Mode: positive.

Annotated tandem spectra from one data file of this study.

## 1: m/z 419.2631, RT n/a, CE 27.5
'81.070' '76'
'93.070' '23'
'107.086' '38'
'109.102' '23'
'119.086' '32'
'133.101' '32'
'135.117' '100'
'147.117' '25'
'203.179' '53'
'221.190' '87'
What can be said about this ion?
C21H39O8+; most likely C21H38O8 as [M+H]+. No structure assigned. (p = 0.95).
Annotated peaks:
m/z 81.070 C6H9+
m/z 93.070 C7H9+
m/z 107.086 C8H11+
m/z 109.102 C8H13+
m/z 119.086 C9H11+
m/z 133.101 C10H13+
m/z 135.117 C10H15+
m/z 147.117 C11H15+
m/z 203.179 C15H23+
m/z 221.190 C15H25O+ (C6H14O7 lost)

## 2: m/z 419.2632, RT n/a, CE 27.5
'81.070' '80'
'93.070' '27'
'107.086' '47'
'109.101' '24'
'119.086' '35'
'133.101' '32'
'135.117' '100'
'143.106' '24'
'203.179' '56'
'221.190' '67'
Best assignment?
C21H39O8+; most likely C21H38O8 as [M+H]+. No structure assigned. (p = 0.94).
Annotated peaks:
m/z 81.070 C6H9+
m/z 93.070 C7H9+
m/z 107.086 C8H11+
m/z 109.101 C8H13+
m/z 119.086 C9H11+
m/z 133.101 C10H13+
m/z 135.117 C10H15+
m/z 143.106 C8H15O2+
m/z 203.179 C15H23+
m/z 221.190 C15H25O+ (C6H14O7 lost)

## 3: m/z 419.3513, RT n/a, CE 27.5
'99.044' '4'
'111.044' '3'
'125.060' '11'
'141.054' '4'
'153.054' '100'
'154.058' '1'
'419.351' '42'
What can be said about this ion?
C27H47O3+; most likely C27H46O3 as [M+H]+. No structure assigned. (p = 0.91).
Annotated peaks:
m/z 125.060 C7H9O2+
m/z 141.054 C7H9O3+
m/z 153.054 C8H9O3+
m/z 419.351 C27H47O3+ (precursor)
Ranked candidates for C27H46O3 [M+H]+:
CCCCCCCCCCCCCCCCCCCCC1=CC(=O)C=C(OC)C1=O (in silico) 8%
COc1c(O)cc(O)cc1CCC(C)CCCC(C)CCCC(C)CCC=C(C)C 4%
something else 88%

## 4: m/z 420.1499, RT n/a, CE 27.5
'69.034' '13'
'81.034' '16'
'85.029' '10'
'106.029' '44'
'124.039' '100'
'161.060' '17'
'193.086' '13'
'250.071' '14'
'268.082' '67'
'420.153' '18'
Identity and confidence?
Composition C17H26NO11+; not identified further. Class: Fatty Acyls. (p = 0.99).
Annotated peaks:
m/z 69.034 C4H5O+
m/z 81.034 C5H5O+
m/z 85.029 C4H5O2+
m/z 106.029 C6H4NO+
m/z 124.039 C6H6NO2+
m/z 161.060 C10H9O2+
m/z 193.086 C11H13O3+
m/z 268.082 C12H14NO6+ (C5H12O5 lost)
m/z 420.153 C17H26NO11+ (precursor)

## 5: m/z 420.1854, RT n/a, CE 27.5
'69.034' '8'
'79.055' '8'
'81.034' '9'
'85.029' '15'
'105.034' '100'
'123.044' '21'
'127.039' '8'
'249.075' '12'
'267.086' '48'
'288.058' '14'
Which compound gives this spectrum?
C18H30NO10+; most likely C18H26O10 as [M+NH4]+. No structure assigned. Class: Fatty Acyls. (p = 0.98).
Annotated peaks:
m/z 69.034 C4H5O+
m/z 79.055 C6H7+
m/z 81.034 C5H5O+
m/z 85.029 C4H5O2+
m/z 105.034 C7H5O+
m/z 123.044 C7H7O2+
m/z 127.039 C6H7O3+
Ranked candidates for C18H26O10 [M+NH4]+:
CC(O)(COC1OC(COC(=O)c2ccccc2)C(O)C(O)C1O)C(O)CO (in silico) 16%
something else 84%

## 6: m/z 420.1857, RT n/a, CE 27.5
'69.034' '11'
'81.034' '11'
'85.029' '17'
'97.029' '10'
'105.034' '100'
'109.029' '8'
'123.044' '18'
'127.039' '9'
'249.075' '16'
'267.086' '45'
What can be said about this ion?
C18H30NO10+; most likely C18H26O10 as [M+NH4]+. No structure assigned. (p = 0.99).
Annotated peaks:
m/z 69.034 C4H5O+
m/z 81.034 C5H5O+
m/z 85.029 C4H5O2+
m/z 97.029 C5H5O2+
m/z 105.034 C7H5O+
m/z 109.029 C6H5O2+
m/z 123.044 C7H7O2+
m/z 127.039 C6H7O3+
Ranked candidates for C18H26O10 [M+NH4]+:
CC(O)(COC1OC(COC(=O)c2ccccc2)C(O)C(O)C1O)C(O)CO (in silico) 16%
something else 84%

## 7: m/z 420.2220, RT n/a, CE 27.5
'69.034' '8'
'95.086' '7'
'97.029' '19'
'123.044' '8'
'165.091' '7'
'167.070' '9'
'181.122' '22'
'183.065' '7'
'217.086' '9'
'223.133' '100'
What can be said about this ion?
C19H34NO9+; most likely C19H30O9 as [M+NH4]+. No structure assigned. (p = 0.96).
Annotated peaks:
m/z 69.034 C4H5O+
m/z 95.086 C7H11+
m/z 97.029 C5H5O2+
m/z 123.044 C7H7O2+
m/z 165.091 C10H13O2+
m/z 167.070 C9H11O3+
m/z 181.122 C11H17O2+
m/z 183.065 C9H11O4+
m/z 217.086 C13H13O3+
m/z 223.133 C13H19O3+ (C6H15NO6 lost)

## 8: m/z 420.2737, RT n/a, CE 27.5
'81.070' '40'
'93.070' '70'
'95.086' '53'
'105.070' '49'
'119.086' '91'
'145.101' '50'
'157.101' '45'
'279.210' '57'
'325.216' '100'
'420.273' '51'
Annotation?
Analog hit: Iloprost | CC#CCC(C)C(O)C=CC1C(O)CC2CC(=CCCCC(=O)O)CC21 | [M+NH4]+ | delta +42.0106 | +C2H2O. So [M+NH4]+ of C24H34O5. The scaffold is a hypothesis.
Annotated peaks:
m/z 81.070 C6H9+
m/z 93.070 C7H9+
m/z 95.086 C7H11+
m/z 105.070 C8H9+
m/z 119.086 C9H11+
m/z 145.101 C11H13+
m/z 157.101 C12H13+
m/z 325.216 C22H29O2+ (C2H9NO3 lost)
m/z 420.273 C24H38NO5+ (precursor)

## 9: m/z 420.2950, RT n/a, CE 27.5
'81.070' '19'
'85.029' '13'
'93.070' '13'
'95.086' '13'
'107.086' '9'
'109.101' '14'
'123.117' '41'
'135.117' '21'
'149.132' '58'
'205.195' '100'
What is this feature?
C21H42NO7+; most likely C21H38O7 as [M+NH4]+. No structure assigned. (p = 0.96).
Annotated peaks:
m/z 81.070 C6H9+
m/z 85.029 C4H5O2+
m/z 93.070 C7H9+
m/z 95.086 C7H11+
m/z 107.086 C8H11+
m/z 109.101 C8H13+
m/z 123.117 C9H15+
m/z 135.117 C10H15+
m/z 149.132 C11H17+
m/z 205.195 C15H25+

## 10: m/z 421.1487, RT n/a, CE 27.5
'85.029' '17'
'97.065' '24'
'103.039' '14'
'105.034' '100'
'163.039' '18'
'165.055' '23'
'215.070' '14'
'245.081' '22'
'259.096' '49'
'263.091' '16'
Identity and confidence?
C21H25O9+; most likely C21H24O9 as [M+H]+. No structure assigned. (p = 0.90).
Annotated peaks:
m/z 85.029 C4H5O2+
m/z 97.065 C6H9O+
m/z 103.039 C4H7O3+
m/z 105.034 C7H5O+
m/z 163.039 C9H7O3+
m/z 165.055 C9H9O3+
m/z 215.070 C13H11O3+
m/z 245.081 C14H13O4+ (C7H12O5 lost)
m/z 259.096 C15H15O4+ (C6H10O5 lost)
m/z 263.091 C14H15O5+ (C7H10O4 lost)

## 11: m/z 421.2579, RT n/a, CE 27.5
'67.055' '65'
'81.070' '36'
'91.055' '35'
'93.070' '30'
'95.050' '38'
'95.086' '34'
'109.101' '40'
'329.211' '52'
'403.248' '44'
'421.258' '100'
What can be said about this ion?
Composition C24H37O6+; not identified further. (p = 0.99).
Annotated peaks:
m/z 67.055 C5H7+
m/z 81.070 C6H9+
m/z 91.055 C7H7+
m/z 93.070 C7H9+
m/z 95.050 C6H7O+
m/z 95.086 C7H11+
m/z 109.101 C8H13+
m/z 329.211 C21H29O3+ (C3H8O3 lost)
m/z 403.248 C24H35O5+ (H2O lost)
m/z 421.258 C24H37O6+ (precursor)

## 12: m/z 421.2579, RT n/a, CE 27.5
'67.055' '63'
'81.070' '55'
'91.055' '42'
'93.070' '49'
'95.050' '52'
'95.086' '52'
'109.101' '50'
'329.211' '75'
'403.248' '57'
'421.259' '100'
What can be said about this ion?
Composition C24H37O6+; not identified further. (p = 0.99).
Annotated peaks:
m/z 67.055 C5H7+
m/z 81.070 C6H9+
m/z 91.055 C7H7+
m/z 93.070 C7H9+
m/z 95.050 C6H7O+
m/z 95.086 C7H11+
m/z 109.101 C8H13+
m/z 329.211 C21H29O3+ (C3H8O3 lost)
m/z 403.248 C24H35O5+ (H2O lost)
m/z 421.259 C24H37O6+ (precursor)

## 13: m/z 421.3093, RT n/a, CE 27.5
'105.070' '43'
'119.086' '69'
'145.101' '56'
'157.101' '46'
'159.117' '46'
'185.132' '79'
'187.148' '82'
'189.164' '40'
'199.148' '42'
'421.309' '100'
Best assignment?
Composition C29H41O2+; not identified further. (p = 1.00).
Annotated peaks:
m/z 105.070 C8H9+
m/z 119.086 C9H11+
m/z 145.101 C11H13+
m/z 157.101 C12H13+
m/z 159.117 C12H15+
m/z 185.132 C14H17+
m/z 187.148 C14H19+
m/z 189.164 C14H21+
m/z 199.148 C15H19+
m/z 421.309 C29H41O2+ (precursor)

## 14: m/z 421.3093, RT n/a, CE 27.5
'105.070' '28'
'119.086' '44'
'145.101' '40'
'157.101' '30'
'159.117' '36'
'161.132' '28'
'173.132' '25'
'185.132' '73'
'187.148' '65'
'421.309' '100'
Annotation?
Composition C29H41O2+; not identified further. (p = 0.99).
Annotated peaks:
m/z 105.070 C8H9+
m/z 119.086 C9H11+
m/z 145.101 C11H13+
m/z 157.101 C12H13+
m/z 159.117 C12H15+
m/z 161.132 C12H17+
m/z 173.132 C13H17+
m/z 185.132 C14H17+
m/z 187.148 C14H19+
m/z 421.309 C29H41O2+ (precursor)

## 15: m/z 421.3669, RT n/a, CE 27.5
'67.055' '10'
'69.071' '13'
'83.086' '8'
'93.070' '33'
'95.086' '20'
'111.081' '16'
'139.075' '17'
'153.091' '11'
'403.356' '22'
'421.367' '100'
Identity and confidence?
Composition C27H49O3+; not identified further. (p = 0.99).
Annotated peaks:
m/z 67.055 C5H7+
m/z 69.071 C5H9+
m/z 83.086 C6H11+
m/z 93.070 C7H9+
m/z 95.086 C7H11+
m/z 111.081 C7H11O+
m/z 139.075 C8H11O2+
m/z 153.091 C9H13O2+
m/z 403.356 C27H47O2+ (H2O lost)
m/z 421.367 C27H49O3+ (precursor)

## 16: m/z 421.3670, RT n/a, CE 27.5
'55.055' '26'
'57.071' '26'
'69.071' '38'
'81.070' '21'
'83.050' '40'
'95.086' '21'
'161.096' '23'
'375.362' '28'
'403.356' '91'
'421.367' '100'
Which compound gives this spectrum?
Composition C27H49O3+; not identified further. (p = 0.99).
Annotated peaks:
m/z 55.055 C4H7+
m/z 57.071 C4H9+
m/z 69.071 C5H9+
m/z 81.070 C6H9+
m/z 83.050 C5H7O+
m/z 95.086 C7H11+
m/z 161.096 C11H13O+
m/z 375.362 C26H47O+ (CH2O2 lost)
m/z 403.356 C27H47O2+ (H2O lost)
m/z 421.367 C27H49O3+ (precursor)

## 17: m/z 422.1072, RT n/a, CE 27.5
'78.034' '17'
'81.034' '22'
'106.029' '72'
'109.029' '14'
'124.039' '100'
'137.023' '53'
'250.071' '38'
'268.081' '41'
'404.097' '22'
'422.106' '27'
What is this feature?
Composition C19H20NO10+; not identified further. (p = 1.00).
Annotated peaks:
m/z 78.034 C5H4N+
m/z 81.034 C5H5O+
m/z 106.029 C6H4NO+
m/z 109.029 C6H5O2+
m/z 124.039 C6H6NO2+
m/z 137.023 C7H5O3+
m/z 250.071 C12H12NO5+ (C7H8O5 lost)
m/z 268.081 C12H14NO6+ (C7H6O4 lost)
m/z 404.097 C19H18NO9+ (H2O lost)
m/z 422.106 C19H20NO10+ (precursor)

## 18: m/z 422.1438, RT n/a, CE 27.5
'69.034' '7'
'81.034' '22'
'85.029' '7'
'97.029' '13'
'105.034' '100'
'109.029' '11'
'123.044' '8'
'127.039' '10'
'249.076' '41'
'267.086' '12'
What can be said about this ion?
C20H24NO9+; most likely C20H20O9 as [M+NH4]+. No structure assigned. (p = 0.94).
Annotated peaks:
m/z 69.034 C4H5O+
m/z 81.034 C5H5O+
m/z 85.029 C4H5O2+
m/z 97.029 C5H5O2+
m/z 105.034 C7H5O+
m/z 109.029 C6H5O2+
m/z 123.044 C7H7O2+
m/z 127.039 C6H7O3+
m/z 249.076 C13H13O5+ (C7H11NO4 lost)
m/z 267.086 C13H15O6+ (C7H9NO3 lost)

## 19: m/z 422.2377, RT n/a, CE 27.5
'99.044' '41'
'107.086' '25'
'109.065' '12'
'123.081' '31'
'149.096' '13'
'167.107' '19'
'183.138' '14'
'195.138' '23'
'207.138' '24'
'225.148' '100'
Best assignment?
C19H36NO9+; most likely C19H32O9 as [M+NH4]+. No structure assigned. (p = 0.95).
Annotated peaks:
m/z 99.044 C5H7O2+
m/z 107.086 C8H11+
m/z 109.065 C7H9O+
m/z 123.081 C8H11O+
m/z 149.096 C10H13O+
m/z 167.107 C10H15O2+
m/z 183.138 C11H19O2+
m/z 195.138 C12H19O2+
m/z 207.138 C13H19O2+
m/z 225.148 C13H21O3+ (C6H15NO6 lost)

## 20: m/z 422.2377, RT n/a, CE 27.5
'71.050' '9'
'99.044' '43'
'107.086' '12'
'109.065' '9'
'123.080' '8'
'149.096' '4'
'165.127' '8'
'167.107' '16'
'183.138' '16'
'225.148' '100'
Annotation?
C19H36NO9+; most likely C19H32O9 as [M+NH4]+. No structure assigned. (p = 0.99).
Annotated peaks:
m/z 71.050 C4H7O+
m/z 99.044 C5H7O2+
m/z 107.086 C8H11+
m/z 109.065 C7H9O+
m/z 123.080 C8H11O+
m/z 149.096 C10H13O+
m/z 165.127 C11H17O+
m/z 167.107 C10H15O2+
m/z 183.138 C11H19O2+
m/z 225.148 C13H21O3+ (C6H15NO6 lost)

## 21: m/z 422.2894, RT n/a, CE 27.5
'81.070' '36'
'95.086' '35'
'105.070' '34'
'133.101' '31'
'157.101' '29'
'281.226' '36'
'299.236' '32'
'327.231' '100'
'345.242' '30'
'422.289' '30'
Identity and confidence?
C24H40NO5+; most likely C24H36O5 as [M+NH4]+. No structure assigned. (p = 0.89).
Annotated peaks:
m/z 81.070 C6H9+
m/z 95.086 C7H11+
m/z 105.070 C8H9+
m/z 133.101 C10H13+
m/z 157.101 C12H13+
m/z 281.226 C21H29+ (C3H11NO5 lost)
m/z 299.236 C21H31O+ (C3H9NO4 lost)
m/z 327.231 C22H31O2+ (C2H9NO3 lost)
m/z 345.242 C22H33O3+ (C2H7NO2 lost)
m/z 422.289 C24H40NO5+ (precursor)
Ranked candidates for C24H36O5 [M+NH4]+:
CC(=O)OC1CCC2(C)C(=CCC3C2CCC2(C)C3CCC2C(C)(O)C(=O)O)C1 8%
CC(=O)OC1CCC2(C)C(CCC3C2CCC2(C)C3CCC2(O)C=CC(=O)O)C1 5%
something else 87%

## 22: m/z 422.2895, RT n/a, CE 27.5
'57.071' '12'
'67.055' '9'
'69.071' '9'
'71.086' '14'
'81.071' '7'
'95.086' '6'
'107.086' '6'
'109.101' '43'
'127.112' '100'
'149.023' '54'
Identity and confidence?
Composition C24H40NO5+; not identified further. (p = 0.94).
Annotated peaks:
m/z 57.071 C4H9+
m/z 67.055 C5H7+
m/z 69.071 C5H9+
m/z 71.086 C5H11+
m/z 81.071 C6H9+
m/z 95.086 C7H11+
m/z 107.086 C8H11+
m/z 109.101 C8H13+
m/z 127.112 C8H15O+
m/z 149.023 C8H5O3+
Ranked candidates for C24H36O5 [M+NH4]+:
CCCCC(CC)COC(=O)c1ccccc1C(=O)OCC(CC)CCC(C)=O (in silico) 11%
something else 89%

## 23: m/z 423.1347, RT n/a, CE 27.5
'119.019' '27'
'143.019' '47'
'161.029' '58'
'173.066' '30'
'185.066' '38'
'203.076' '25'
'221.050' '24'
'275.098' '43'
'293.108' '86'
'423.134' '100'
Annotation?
No annotation.

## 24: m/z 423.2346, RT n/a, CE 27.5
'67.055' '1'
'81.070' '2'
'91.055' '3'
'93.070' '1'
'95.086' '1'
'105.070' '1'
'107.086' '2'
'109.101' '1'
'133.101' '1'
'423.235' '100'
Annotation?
C21H36NaO7+; most likely C21H36O7 as [M+Na]+. No structure assigned. (p = 0.74).
Annotated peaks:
m/z 67.055 C5H7+
m/z 81.070 C6H9+
m/z 91.055 C7H7+
m/z 93.070 C7H9+
m/z 95.086 C7H11+
m/z 105.070 C8H9+
m/z 107.086 C8H11+
m/z 109.101 C8H13+
m/z 133.101 C10H13+
m/z 423.235 C21H36NaO7+ (precursor)

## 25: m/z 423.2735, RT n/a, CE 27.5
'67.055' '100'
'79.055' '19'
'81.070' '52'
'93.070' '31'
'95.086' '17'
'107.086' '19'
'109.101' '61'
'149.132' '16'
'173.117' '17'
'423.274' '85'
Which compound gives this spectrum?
Composition C24H39O6+; not identified further. (p = 0.99).
Annotated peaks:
m/z 67.055 C5H7+
m/z 79.055 C6H7+
m/z 81.070 C6H9+
m/z 93.070 C7H9+
m/z 95.086 C7H11+
m/z 107.086 C8H11+
m/z 109.101 C8H13+
m/z 149.132 C11H17+
m/z 173.117 C9H17O3+
m/z 423.274 C24H39O6+ (precursor)

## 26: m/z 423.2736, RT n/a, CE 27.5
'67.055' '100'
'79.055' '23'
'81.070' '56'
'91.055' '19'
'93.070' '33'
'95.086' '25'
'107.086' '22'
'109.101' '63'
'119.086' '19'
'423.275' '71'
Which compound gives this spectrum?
Composition C24H39O6+; not identified further. (p = 0.99).
Annotated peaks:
m/z 67.055 C5H7+
m/z 79.055 C6H7+
m/z 81.070 C6H9+
m/z 91.055 C7H7+
m/z 93.070 C7H9+
m/z 95.086 C7H11+
m/z 107.086 C8H11+
m/z 109.101 C8H13+
m/z 119.086 C9H11+
m/z 423.275 C24H39O6+ (precursor)

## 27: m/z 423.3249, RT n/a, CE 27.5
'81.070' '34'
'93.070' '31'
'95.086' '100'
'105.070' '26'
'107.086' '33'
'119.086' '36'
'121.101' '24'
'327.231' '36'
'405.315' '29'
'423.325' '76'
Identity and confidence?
Composition C29H43O2+; not identified further. (p = 1.00).
Annotated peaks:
m/z 81.070 C6H9+
m/z 93.070 C7H9+
m/z 95.086 C7H11+
m/z 105.070 C8H9+
m/z 107.086 C8H11+
m/z 119.086 C9H11+
m/z 121.101 C9H13+
m/z 327.231 C22H31O2+ (C7H12 lost)
m/z 405.315 C29H41O+ (H2O lost)
m/z 423.325 C29H43O2+ (precursor)

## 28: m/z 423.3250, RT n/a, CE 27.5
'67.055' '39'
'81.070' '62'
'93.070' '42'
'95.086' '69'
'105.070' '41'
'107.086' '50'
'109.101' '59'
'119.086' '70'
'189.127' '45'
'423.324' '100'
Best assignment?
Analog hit: enoxolone | CC1(C(=O)O)CCC2(C)CCC3(C)C(=CC(=O)C4C5(C)CCC(O)C(C)(C)C5CCC43C)C2C1 | [M+H-H2O]+ | delta -30.0106 | -CH2O. That gives C29H43O2+. The link is tentative.
Annotated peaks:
m/z 67.055 C5H7+
m/z 81.070 C6H9+
m/z 93.070 C7H9+
m/z 95.086 C7H11+
m/z 105.070 C8H9+
m/z 107.086 C8H11+
m/z 109.101 C8H13+
m/z 119.086 C9H11+
m/z 423.324 C29H43O2+ (precursor)

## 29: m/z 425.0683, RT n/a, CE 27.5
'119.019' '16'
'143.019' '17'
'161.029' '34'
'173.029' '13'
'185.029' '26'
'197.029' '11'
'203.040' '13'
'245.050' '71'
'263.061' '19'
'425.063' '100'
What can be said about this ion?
No confident match or formula.

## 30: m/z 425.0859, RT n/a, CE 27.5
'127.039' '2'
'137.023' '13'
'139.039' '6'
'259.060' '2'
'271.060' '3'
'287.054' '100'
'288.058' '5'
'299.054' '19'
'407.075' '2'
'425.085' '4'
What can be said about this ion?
Composition C22H17O9+; not identified further. (p = 0.98).
Annotated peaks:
m/z 137.023 C7H5O3+
m/z 139.039 C7H7O3+
m/z 287.054 C15H11O6+ (C7H6O3 lost)
m/z 299.054 C16H11O6+ (C6H6O3 lost)
m/z 425.085 C22H17O9+ (precursor)
